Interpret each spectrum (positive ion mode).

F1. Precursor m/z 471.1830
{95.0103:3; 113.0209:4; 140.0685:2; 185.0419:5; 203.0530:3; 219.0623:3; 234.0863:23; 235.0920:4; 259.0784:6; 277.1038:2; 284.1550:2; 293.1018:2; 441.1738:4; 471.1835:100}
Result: C20H32NaO11+; most likely C20H32O11 as [M+Na]+. No structure assigned. (p = 0.98). Elutes at 1.8 min.
Ranked candidates for C20H32O11 [M+Na]+: COc1cc(CCCO)cc(OC)c1OC(CO)COC1OC(CO)C(O)C(O)C1O (in silico), p=19%; COc1cc(OC(CO)COC2OC(CO)C(O)C(O)C2O)c(OC)cc1CCCO, p=13%; none of these, p=68%
Annotated peaks: 95.0103 C3H4NaO2+; 113.0209 C3H6NaO3+; 185.0419 C6H10NaO5+; 203.0530 C6H12NaO6+; 219.0623 C10H12NaO4+; 234.0863 C11H15NaO4+•; 259.0784 C9H16NaO7+; 277.1038 C13H18NaO5+ loss of C7H14O6; 441.1738 C19H30NaO10+ loss of CH2O; 471.1835 C20H32NaO11+ (precursor)

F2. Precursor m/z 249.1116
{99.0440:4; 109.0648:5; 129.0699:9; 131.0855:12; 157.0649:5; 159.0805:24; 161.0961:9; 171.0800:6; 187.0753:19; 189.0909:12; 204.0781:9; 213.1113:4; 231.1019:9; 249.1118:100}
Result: The ion is C14H17O4+. (p = 1.00). Elutes at 1.8 min.
Annotated peaks: 99.0440 C5H7O2+ loss of C9H10O2; 109.0648 C7H9O+ loss of C7H8O3; 129.0699 C10H9+ loss of C4H8O4; 131.0855 C10H11+ loss of C4H6O4; 157.0649 C11H9O+ loss of C3H8O3; 159.0805 C11H11O+ loss of C3H6O3; 161.0961 C11H13O+ loss of C3H4O3; 171.0800 C12H11O+ loss of C2H6O3; 187.0753 C12H11O2+ loss of C2H6O2; 189.0909 C12H13O2+ loss of C2H4O2; 204.0781 C12H12O3+•; 231.1019 C14H15O3+ loss of H2O; 249.1118 C14H17O4+ (precursor)

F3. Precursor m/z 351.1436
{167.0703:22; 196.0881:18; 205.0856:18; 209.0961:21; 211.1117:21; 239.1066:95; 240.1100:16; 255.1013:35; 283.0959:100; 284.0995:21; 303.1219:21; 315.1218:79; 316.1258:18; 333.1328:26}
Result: Precursor ion composition C18H23O7+; no structure assigned. Elutes at 1.8 min.
Annotated peaks: 167.0703 C9H11O3+ loss of C9H12O4; 196.0881 C14H12O+•; 205.0856 C12H13O3+ loss of C6H10O4; 209.0961 C15H13O+ loss of C3H10O6; 211.1117 C15H15O+ loss of C3H8O6; 239.1066 C16H15O2+ loss of C2H8O5; 255.1013 C16H15O3+ loss of C2H8O4; 283.0959 C17H15O4+ loss of CH8O3; 303.1219 C17H19O5+ loss of CH4O2; 315.1218 C18H19O5+ loss of 2 H2O; 333.1328 C18H21O6+ loss of H2O

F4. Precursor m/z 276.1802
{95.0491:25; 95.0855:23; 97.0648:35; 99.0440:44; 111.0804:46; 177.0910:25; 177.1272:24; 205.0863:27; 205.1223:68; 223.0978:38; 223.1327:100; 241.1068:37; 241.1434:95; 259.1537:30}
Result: C13H26NO5+; most likely C13H22O5 as [M+NH4]+. No structure assigned. (p = 0.97). Elutes at 1.8 min.
Annotated peaks: 95.0491 C6H7O+ loss of C7H19NO4; 95.0855 C7H11+ loss of C6H15NO5; 97.0648 C6H9O+ loss of C7H17NO4; 99.0440 C5H7O2+ loss of C8H19NO3; 111.0804 C7H11O+ loss of C6H15NO4; 177.0910 C11H13O2+ loss of C2H13NO3; 177.1272 C12H17O+ loss of CH9NO4; 205.1223 C13H17O2+ loss of H9NO3; 223.1327 C13H19O3+ loss of 2 H2O + NH3; 241.1434 C13H21O4+ loss of H2O + NH3; 259.1537 C13H23O5+ loss of NH3

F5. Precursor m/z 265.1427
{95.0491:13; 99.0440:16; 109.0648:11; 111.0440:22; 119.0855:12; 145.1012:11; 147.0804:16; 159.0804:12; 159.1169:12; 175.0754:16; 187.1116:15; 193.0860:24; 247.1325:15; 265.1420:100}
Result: The ion is C15H21O4+. (p = 1.00). Elutes at 1.8 min.
Annotated peaks: 95.0491 C6H7O+ loss of C9H14O3; 99.0440 C5H7O2+ loss of C10H14O2; 109.0648 C7H9O+ loss of C8H12O3; 111.0440 C6H7O2+ loss of C9H14O2; 119.0855 C9H11+ loss of C6H10O4; 145.1012 C11H13+ loss of C4H8O4; 147.0804 C10H11O+ loss of C5H10O3; 159.0804 C11H11O+ loss of C4H10O3; 159.1169 C12H15+ loss of C3H6O4; 175.0754 C11H11O2+ loss of C4H10O2; 187.1116 C13H15O+ loss of C2H6O3; 193.0860 C11H13O3+ loss of C4H8O; 247.1325 C15H19O3+ loss of H2O; 265.1420 C15H21O4+ (precursor)

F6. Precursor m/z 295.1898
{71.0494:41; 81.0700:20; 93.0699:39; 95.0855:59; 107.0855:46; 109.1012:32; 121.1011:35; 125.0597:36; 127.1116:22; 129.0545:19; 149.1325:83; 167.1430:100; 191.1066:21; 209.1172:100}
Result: C17H27O4+; most likely C17H26O4 as [M+H]+. No structure assigned. (p = 0.75). Elutes at 1.8 min.
Annotated peaks: 71.0494 C4H7O+; 81.0700 C6H9+; 93.0699 C7H9+; 95.0855 C7H11+; 107.0855 C8H11+ loss of C9H16O4; 109.1012 C8H13+ loss of C9H14O4; 125.0597 C7H9O2+ loss of C10H18O2; 127.1116 C8H15O+ loss of C9H12O3; 129.0545 C6H9O3+ loss of C11H18O; 149.1325 C11H17+ loss of C6H10O4; 167.1430 C11H19O+ loss of C6H8O3; 191.1066 C12H15O2+ loss of C5H12O2; 209.1172 C12H17O3+ loss of C5H10O

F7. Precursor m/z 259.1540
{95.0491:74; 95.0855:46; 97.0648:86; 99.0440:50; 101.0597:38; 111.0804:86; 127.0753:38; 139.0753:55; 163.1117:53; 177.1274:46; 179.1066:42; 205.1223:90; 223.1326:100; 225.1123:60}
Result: The ion is C13H23O5+. (p = 0.99). Elutes at 1.8 min.
Annotated peaks: 95.0491 C6H7O+ loss of C7H16O4; 95.0855 C7H11+ loss of C6H12O5; 97.0648 C6H9O+ loss of C7H14O4; 99.0440 C5H7O2+ loss of C8H16O3; 101.0597 C5H9O2+ loss of C8H14O3; 111.0804 C7H11O+ loss of C6H12O4; 127.0753 C7H11O2+ loss of C6H12O3; 139.0753 C8H11O2+ loss of C5H12O3; 163.1117 C11H15O+ loss of C2H8O4; 177.1274 C12H17O+ loss of CH6O4; 179.1066 C11H15O2+ loss of C2H8O3; 205.1223 C13H17O2+ loss of 3 H2O; 223.1326 C13H19O3+ loss of 2 H2O; 225.1123 C12H17O4+ loss of CH6O

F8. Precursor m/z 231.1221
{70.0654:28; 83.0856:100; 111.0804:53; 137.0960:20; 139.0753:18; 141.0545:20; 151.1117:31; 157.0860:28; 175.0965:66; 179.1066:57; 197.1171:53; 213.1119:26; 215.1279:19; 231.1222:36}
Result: Ion C11H19O5+; neutral C11H18O5, RDBE 3; structure open. Elutes at 1.8 min.
Annotated peaks: 83.0856 C6H11+ loss of C5H8O5; 111.0804 C7H11O+ loss of C4H8O4; 137.0960 C9H13O+ loss of C2H6O4; 139.0753 C8H11O2+ loss of C3H8O3; 141.0545 C7H9O3+ loss of C4H10O2; 151.1117 C10H15O+ loss of CH4O4; 157.0860 C8H13O3+ loss of C3H6O2; 175.0965 C8H15O4+ loss of C3H4O; 213.1119 C11H17O4+ loss of H2O; 231.1222 C11H19O5+ (precursor)

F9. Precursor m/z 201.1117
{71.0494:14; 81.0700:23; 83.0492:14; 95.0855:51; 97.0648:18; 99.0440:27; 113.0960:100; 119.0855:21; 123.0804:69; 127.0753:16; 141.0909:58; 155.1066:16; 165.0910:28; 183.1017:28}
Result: The ion is C10H17O4+. (p = 1.00). Elutes at 1.8 min.
Annotated peaks: 71.0494 C4H7O+ loss of C6H10O3; 81.0700 C6H9+ loss of C4H8O4; 83.0492 C5H7O+ loss of C5H10O3; 95.0855 C7H11+ loss of C3H6O4; 97.0648 C6H9O+ loss of C4H8O3; 99.0440 C5H7O2+ loss of C5H10O2; 113.0960 C7H13O+ loss of C3H4O3; 119.0855 C9H11+ loss of CH6O4; 127.0753 C7H11O2+ loss of C3H6O2; 141.0909 C8H13O2+ loss of C2H4O2; 155.1066 C9H15O2+ loss of CH2O2; 165.0910 C10H13O2+ loss of 2 H2O; 183.1017 C10H15O3+ loss of H2O

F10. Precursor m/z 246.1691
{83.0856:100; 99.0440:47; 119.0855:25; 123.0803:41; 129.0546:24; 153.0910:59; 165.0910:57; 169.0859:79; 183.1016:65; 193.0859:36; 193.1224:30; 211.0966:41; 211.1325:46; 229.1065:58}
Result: The ion is C12H24NO4+. (p = 1.00). Elutes at 1.9 min.
Annotated peaks: 83.0856 C6H11+ loss of C6H13NO4; 99.0440 C5H7O2+ loss of C7H17NO2; 119.0855 C9H11+ loss of C3H13NO4; 129.0546 C6H9O3+ loss of C6H15NO; 153.0910 C9H13O2+ loss of C3H11NO2; 165.0910 C10H13O2+ loss of C2H11NO2; 169.0859 C9H13O3+ loss of C3H11NO; 183.1016 C10H15O3+ loss of C2H9NO; 193.1224 C12H17O2+ loss of 2 H2O + NH3; 211.1325 C12H19O3+ loss of H2O + NH3

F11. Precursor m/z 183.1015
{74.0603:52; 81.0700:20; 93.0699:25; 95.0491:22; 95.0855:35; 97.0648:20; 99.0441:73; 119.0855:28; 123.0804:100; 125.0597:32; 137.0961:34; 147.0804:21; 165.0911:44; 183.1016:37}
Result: The ion is C10H15O3+. (p = 1.00) Possibly an in-source product of F9. Elutes at 1.9 min.
Annotated peaks: 81.0700 C6H9+ loss of C4H6O3; 93.0699 C7H9+ loss of C3H6O3; 95.0491 C6H7O+ loss of C4H8O2; 95.0855 C7H11+ loss of C3H4O3; 97.0648 C6H9O+ loss of C4H6O2; 99.0441 C5H7O2+ loss of C5H8O; 119.0855 C9H11+ loss of CH2O2 + H2O; 125.0597 C7H9O2+ loss of C3H6O; 137.0961 C9H13O+ loss of CH2O2; 147.0804 C10H11O+ loss of 2 H2O; 165.0911 C10H13O2+ loss of H2O; 183.1016 C10H15O3+ (precursor)

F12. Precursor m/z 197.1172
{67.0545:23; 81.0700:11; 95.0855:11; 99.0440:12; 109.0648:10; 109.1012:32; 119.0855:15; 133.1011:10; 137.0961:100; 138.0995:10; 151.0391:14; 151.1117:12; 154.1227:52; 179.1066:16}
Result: The ion is C11H17O3+. (p = 1.00). Elutes at 1.9 min.
Annotated peaks: 67.0545 C5H7+ loss of C6H10O3; 81.0700 C6H9+ loss of C5H8O3; 95.0855 C7H11+ loss of C4H6O3; 99.0440 C5H7O2+ loss of C6H10O; 109.0648 C7H9O+ loss of C4H8O2; 109.1012 C8H13+ loss of C3H4O3; 119.0855 C9H11+ loss of C2H6O3; 137.0961 C9H13O+ loss of C2H4O2; 151.1117 C10H15O+ loss of CH2O2; 179.1066 C11H15O2+ loss of H2O

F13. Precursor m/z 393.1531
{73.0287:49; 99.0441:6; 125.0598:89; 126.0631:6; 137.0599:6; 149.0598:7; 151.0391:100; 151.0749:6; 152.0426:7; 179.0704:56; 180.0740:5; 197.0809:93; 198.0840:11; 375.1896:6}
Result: The ion is C20H25O8+. Class: Organooxygen compounds. (p = 1.00). Elutes at 1.9 min.
Annotated peaks: 73.0287 C3H5O2+; 99.0441 C5H7O2+; 125.0598 C7H9O2+; 137.0599 C8H9O2+; 149.0598 C9H9O2+; 151.0391 C8H7O3+; 151.0749 C9H11O2+; 179.0704 C10H11O3+; 197.0809 C10H13O4+ loss of C10H12O4

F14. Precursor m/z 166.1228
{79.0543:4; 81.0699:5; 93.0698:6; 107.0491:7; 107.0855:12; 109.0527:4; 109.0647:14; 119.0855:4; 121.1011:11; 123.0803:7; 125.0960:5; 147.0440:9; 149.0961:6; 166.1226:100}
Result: The ion is C10H16NO+. (p = 1.00). Elutes at 1.9 min.
Annotated peaks: 79.0543 C6H7+ loss of C4H9NO; 81.0699 C6H9+ loss of C4H7NO; 93.0698 C7H9+ loss of C3H7NO; 107.0491 C7H7O+ loss of C3H9N; 107.0855 C8H11+ loss of C2H5NO; 109.0527 C6H7NO+•; 109.0647 C7H9O+ loss of C3H7N; 119.0855 C9H11+ loss of CH5NO; 166.1226 C10H16NO+ (precursor)

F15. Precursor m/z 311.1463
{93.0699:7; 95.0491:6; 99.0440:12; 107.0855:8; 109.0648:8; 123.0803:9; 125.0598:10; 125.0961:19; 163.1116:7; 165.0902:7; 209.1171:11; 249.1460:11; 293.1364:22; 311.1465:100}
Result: C14H24NaO6+; most likely C14H24O6 as [M+Na]+. No structure assigned. (p = 0.92). Elutes at 1.9 min.
Annotated peaks: 93.0699 C7H9+; 95.0491 C6H7O+; 99.0440 C5H7O2+; 107.0855 C8H11+; 109.0648 C7H9O+; 125.0598 C7H9O2+ loss of C7H15NaO4; 163.1116 C11H15O+ loss of C3H9NaO5; 165.0902 C10H13O2+ loss of C4H11NaO4; 209.1171 C12H17O3+ loss of C2H7NaO3; 249.1460 C13H22NaO3+ loss of CH2O3; 293.1364 C14H22NaO5+ loss of H2O; 311.1465 C14H24NaO6+ (precursor)

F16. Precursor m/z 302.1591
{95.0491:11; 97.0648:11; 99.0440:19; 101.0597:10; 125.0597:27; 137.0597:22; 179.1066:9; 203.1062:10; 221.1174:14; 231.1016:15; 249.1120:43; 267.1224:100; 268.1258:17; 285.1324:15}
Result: C14H24NO6+; most likely C14H20O6 as [M+NH4]+. No structure assigned. (p = 0.99). Elutes at 1.9 min.
Annotated peaks: 95.0491 C6H7O+; 97.0648 C6H9O+; 99.0440 C5H7O2+; 101.0597 C5H9O2+; 125.0597 C7H9O2+ loss of C7H15NO4; 137.0597 C8H9O2+ loss of C6H15NO4; 179.1066 C11H15O2+ loss of C3H9NO4; 203.1062 C13H15O2+ loss of CH9NO4; 221.1174 C13H17O3+ loss of CH7NO3; 231.1016 C14H15O3+ loss of H9NO3; 249.1120 C14H17O4+ loss of 2 H2O + NH3; 267.1224 C14H19O5+ loss of H2O + NH3; 285.1324 C14H21O6+ loss of NH3

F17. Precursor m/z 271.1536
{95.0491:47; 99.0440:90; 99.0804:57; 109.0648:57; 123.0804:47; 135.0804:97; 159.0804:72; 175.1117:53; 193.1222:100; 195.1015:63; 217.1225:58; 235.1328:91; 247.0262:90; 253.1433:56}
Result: The ion is C14H23O5+. Another ion of the same compound would help confirm this. (p = 0.98). Elutes at 1.9 min.
Annotated peaks: 95.0491 C6H7O+ loss of C8H16O4; 99.0440 C5H7O2+ loss of C9H16O3; 99.0804 C6H11O+ loss of C8H12O4; 109.0648 C7H9O+ loss of C7H14O4; 159.0804 C11H11O+ loss of C3H12O4; 175.1117 C12H15O+ loss of C2H8O4; 193.1222 C12H17O2+ loss of C2H6O3; 195.1015 C11H15O3+ loss of C3H8O2; 217.1225 C14H17O2+ loss of 3 H2O; 235.1328 C14H19O3+ loss of 2 H2O; 253.1433 C14H21O4+ loss of H2O

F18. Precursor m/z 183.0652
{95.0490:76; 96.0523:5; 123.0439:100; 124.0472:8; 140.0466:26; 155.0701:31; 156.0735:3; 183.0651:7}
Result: C9H11O4+; most likely C9H10O4 as [M+H]+. No structure assigned. (p = 0.97). Elutes at 1.9 min.
Ranked candidates for C9H10O4 [M+H]+: Syringaldehyde, COc1cc(C=O)cc(OC)c1O, p=29%; 5-hydroxy-2,4-dimethoxybenzaldehyde, COc1cc(OC)c(C=O)cc1O, p=3%; 4-hydroxy-2,5-dimethoxybenzaldehyde, COc1cc(C=O)c(OC)cc1O, p=3%; none of these, p=65%
Annotated peaks: 95.0490 C6H7O+ loss of C3H4O3; 123.0439 C7H7O2+ loss of C2H4O2; 140.0466 C7H8O3+•; 155.0701 C8H11O3+ loss of CO; 183.0651 C9H11O4+ (precursor)

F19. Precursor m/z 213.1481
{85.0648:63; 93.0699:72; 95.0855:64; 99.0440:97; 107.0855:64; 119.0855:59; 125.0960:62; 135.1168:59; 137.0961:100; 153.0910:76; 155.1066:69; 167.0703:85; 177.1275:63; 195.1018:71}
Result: C12H21O3+; most likely C12H20O3 as [M+H]+. No structure assigned. (p = 0.97). Elutes at 2.0 min.
Annotated peaks: 85.0648 C5H9O+ loss of C7H12O2; 93.0699 C7H9+ loss of C5H12O3; 95.0855 C7H11+ loss of C5H10O3; 99.0440 C5H7O2+ loss of C7H14O; 107.0855 C8H11+ loss of C4H10O3; 119.0855 C9H11+ loss of C3H10O3; 135.1168 C10H15+ loss of C2H6O3; 137.0961 C9H13O+ loss of C3H8O2; 153.0910 C9H13O2+ loss of C3H8O; 155.1066 C9H15O2+ loss of C3H6O; 177.1275 C12H17O+ loss of 2 H2O

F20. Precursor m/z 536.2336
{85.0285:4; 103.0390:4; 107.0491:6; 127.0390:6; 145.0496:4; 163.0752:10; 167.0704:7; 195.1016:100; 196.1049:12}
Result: C23H38NO13+; most likely C23H34O13 as [M+NH4]+. No structure assigned. (p = 1.00). Elutes at 2.0 min.
Annotated peaks: 85.0285 C4H5O2+; 103.0390 C4H7O3+; 107.0491 C7H7O+; 127.0390 C6H7O3+; 163.0752 C10H11O2+; 167.0704 C9H11O3+; 195.1016 C11H15O3+

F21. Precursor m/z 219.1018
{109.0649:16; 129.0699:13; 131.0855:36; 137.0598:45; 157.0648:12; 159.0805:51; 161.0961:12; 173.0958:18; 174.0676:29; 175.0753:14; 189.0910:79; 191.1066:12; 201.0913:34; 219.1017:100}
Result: The ion is C13H15O3+. (p = 1.00). Elutes at 2.0 min.
Annotated peaks: 109.0649 C7H9O+ loss of C6H6O2; 129.0699 C10H9+ loss of C3H6O3; 131.0855 C10H11+ loss of C3H4O3; 137.0598 C8H9O2+ loss of C5H6O; 157.0648 C11H9O+ loss of C2H6O2; 159.0805 C11H11O+ loss of C2H4O2; 161.0961 C11H13O+ loss of C2H2O2; 173.0958 C12H13O+ loss of CH2O2; 174.0676 C11H10O2+•; 175.0753 C11H11O2+ loss of C2H4O; 189.0910 C12H13O2+ loss of CH2O; 191.1066 C12H15O2+ loss of CO; 201.0913 C13H13O2+ loss of H2O; 219.1017 C13H15O3+ (precursor)

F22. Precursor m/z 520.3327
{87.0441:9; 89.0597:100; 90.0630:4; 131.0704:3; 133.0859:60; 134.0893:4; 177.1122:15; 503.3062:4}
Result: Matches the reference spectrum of undecaethylene glycol. Formula C22H46O12, ion [M+NH4]+, structure OCCOCCOCCOCCOCCOCCOCCOCCOCCOCCOCCO. Stereochemistry is not determined. Elutes at 2.0 min.
Annotated peaks: 87.0441 C4H7O2+; 89.0597 C4H9O2+ (piece *CCOCCO); 131.0704 C6H11O3+; 177.1122 C8H17O4+ (piece *CCOCCOCCOCCO); 503.3062 C22H47O12+ loss of NH3

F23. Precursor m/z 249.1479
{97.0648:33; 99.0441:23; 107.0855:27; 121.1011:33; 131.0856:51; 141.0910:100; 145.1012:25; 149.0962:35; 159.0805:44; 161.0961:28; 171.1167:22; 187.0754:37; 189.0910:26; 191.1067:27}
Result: The ion is C15H21O3+. (p = 1.00). Elutes at 2.0 min.
Annotated peaks: 97.0648 C6H9O+ loss of C9H12O2; 99.0441 C5H7O2+ loss of C10H14O; 107.0855 C8H11+ loss of C7H10O3; 131.0856 C10H11+ loss of C5H10O3; 141.0910 C8H13O2+ loss of C7H8O; 145.1012 C11H13+ loss of C4H8O3; 159.0805 C11H11O+ loss of C4H10O2; 161.0961 C11H13O+ loss of C4H8O2; 171.1167 C13H15+ loss of C2H6O3; 187.0754 C12H11O2+ loss of C3H10O; 189.0910 C12H13O2+ loss of C3H8O; 191.1067 C12H15O2+ loss of C3H6O

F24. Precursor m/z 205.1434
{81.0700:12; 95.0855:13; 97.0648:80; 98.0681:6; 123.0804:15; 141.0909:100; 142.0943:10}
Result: C10H21O4+; most likely C10H20O4 as [M+H]+. No structure assigned. (p = 0.99). Elutes at 2.0 min.
Annotated peaks: 81.0700 C6H9+ loss of C4H12O4; 95.0855 C7H11+ loss of C3H10O4; 97.0648 C6H9O+ loss of C4H12O3; 141.0909 C8H13O2+ loss of C2H8O2

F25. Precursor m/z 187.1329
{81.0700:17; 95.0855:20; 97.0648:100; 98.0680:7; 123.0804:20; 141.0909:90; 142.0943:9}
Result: C10H19O3+; most likely C10H18O3 as [M+H]+. No structure assigned. (p = 0.96). Elutes at 2.0 min.
Ranked candidates for C10H18O3 [M+H]+: ethyl 3-(oxan-3-yl)propanoate, CCOC(=O)CCC1CCCOC1, p=9%; ethyl 2-(2-methyloxan-4-yl)acetate, CCOC(=O)CC1CCOC(C)C1, p=4%; none of these, p=87%
Annotated peaks: 81.0700 C6H9+ loss of C4H10O3; 95.0855 C7H11+ loss of C3H8O3; 97.0648 C6H9O+ loss of C4H10O2; 141.0909 C8H13O2+ loss of C2H6O

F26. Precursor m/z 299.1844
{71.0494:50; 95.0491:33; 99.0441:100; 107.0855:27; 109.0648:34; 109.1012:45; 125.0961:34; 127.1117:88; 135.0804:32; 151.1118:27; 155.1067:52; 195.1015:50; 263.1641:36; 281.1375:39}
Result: The ion is C16H27O5+. Another ion of the same compound would help confirm this. (p = 0.92). Elutes at 2.0 min.
Annotated peaks: 71.0494 C4H7O+; 95.0491 C6H7O+; 99.0441 C5H7O2+; 107.0855 C8H11+ loss of C8H16O5; 109.0648 C7H9O+ loss of C9H18O4; 109.1012 C8H13+ loss of C8H14O5; 127.1117 C8H15O+ loss of C8H12O4; 151.1118 C10H15O+ loss of C6H12O4; 155.1067 C9H15O2+ loss of C7H12O3; 195.1015 C11H15O3+ loss of C5H12O2; 263.1641 C16H23O3+ loss of 2 H2O

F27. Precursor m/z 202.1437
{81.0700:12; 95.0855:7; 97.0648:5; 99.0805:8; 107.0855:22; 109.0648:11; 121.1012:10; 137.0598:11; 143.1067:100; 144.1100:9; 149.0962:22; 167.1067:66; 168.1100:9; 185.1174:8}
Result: C10H20NO3+; most likely C10H16O3 as [M+NH4]+. No structure assigned. (p = 0.98). Elutes at 2.0 min.
Annotated peaks: 81.0700 C6H9+ loss of C4H11NO3; 95.0855 C7H11+ loss of C3H9NO3; 97.0648 C6H9O+ loss of C4H11NO2; 99.0805 C6H11O+ loss of C4H9NO2; 107.0855 C8H11+ loss of C2H9NO3; 109.0648 C7H9O+ loss of C3H11NO2; 143.1067 C8H15O2+ loss of C2H5NO; 167.1067 C10H15O2+ loss of H2O + NH3; 185.1174 C10H17O3+ loss of NH3

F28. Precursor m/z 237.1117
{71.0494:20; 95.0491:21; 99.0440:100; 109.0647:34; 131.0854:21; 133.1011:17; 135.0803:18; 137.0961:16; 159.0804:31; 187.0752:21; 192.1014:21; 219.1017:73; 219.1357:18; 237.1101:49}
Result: The ion is C13H17O4+. (p = 1.00). Elutes at 2.0 min.
Annotated peaks: 71.0494 C4H7O+ loss of C9H10O3; 95.0491 C6H7O+ loss of C7H10O3; 99.0440 C5H7O2+ loss of C8H10O2; 109.0647 C7H9O+ loss of C6H8O3; 131.0854 C10H11+ loss of C3H6O4; 137.0961 C9H13O+ loss of C4H4O3; 159.0804 C11H11O+ loss of C2H6O3; 187.0752 C12H11O2+ loss of CH6O2; 219.1017 C13H15O3+ loss of H2O; 237.1101 C13H17O4+ (precursor)

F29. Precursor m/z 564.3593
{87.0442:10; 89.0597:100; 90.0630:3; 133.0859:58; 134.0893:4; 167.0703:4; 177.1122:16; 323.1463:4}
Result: Neutral formula C24H50O13 ([M+NH4]+); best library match dodecaethylene glycol, SMILES OCCOCCOCCOCCOCCOCCOCCOCCOCCOCCOCCOCCO. Elutes at 2.0 min.
Annotated peaks: 87.0442 C4H7O2+; 89.0597 C4H9O2+ (piece *CCOCCO); 177.1122 C8H17O4+ (piece *CCOCCOCCOCCO)

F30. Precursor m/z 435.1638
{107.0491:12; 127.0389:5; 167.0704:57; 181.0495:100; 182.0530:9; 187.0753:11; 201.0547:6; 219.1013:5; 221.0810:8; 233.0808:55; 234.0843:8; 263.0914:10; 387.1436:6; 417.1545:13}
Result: C22H27O9+; most likely C22H26O9 as [M+H]+. No structure assigned. Class: Furanoid lignans. (p = 0.98). Elutes at 2.1 min.
Ranked candidates for C22H26O9 [M+H]+: Ciwujiatone, COc1cc(C(=O)C2COC(c3cc(OC)c(O)c(OC)c3)C2CO)cc(OC)c1O, p=45%; COc1cc(C2OCC3C2COC3(O)c2cc(OC)c(O)c(OC)c2)cc(OC)c1O (in silico), p=3%; none of these, p=52%
Annotated peaks: 107.0491 C7H7O+; 127.0389 C6H7O3+; 167.0704 C9H11O3+; 181.0495 C9H9O4+; 187.0753 C12H11O2+; 201.0547 C12H9O3+; 219.1013 C13H15O3+; 221.0810 C12H13O4+; 233.0808 C13H13O4+; 263.0914 C14H15O5+ loss of C8H12O4; 387.1436 C21H23O7+ loss of CH4O2; 417.1545 C22H25O8+ loss of H2O

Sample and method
Organism: Homo sapiens
Acquired on: Q Exactive
Time: day 7
Material: oral cavity swab
Method: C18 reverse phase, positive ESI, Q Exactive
Extract: ethanol-water (9:1)
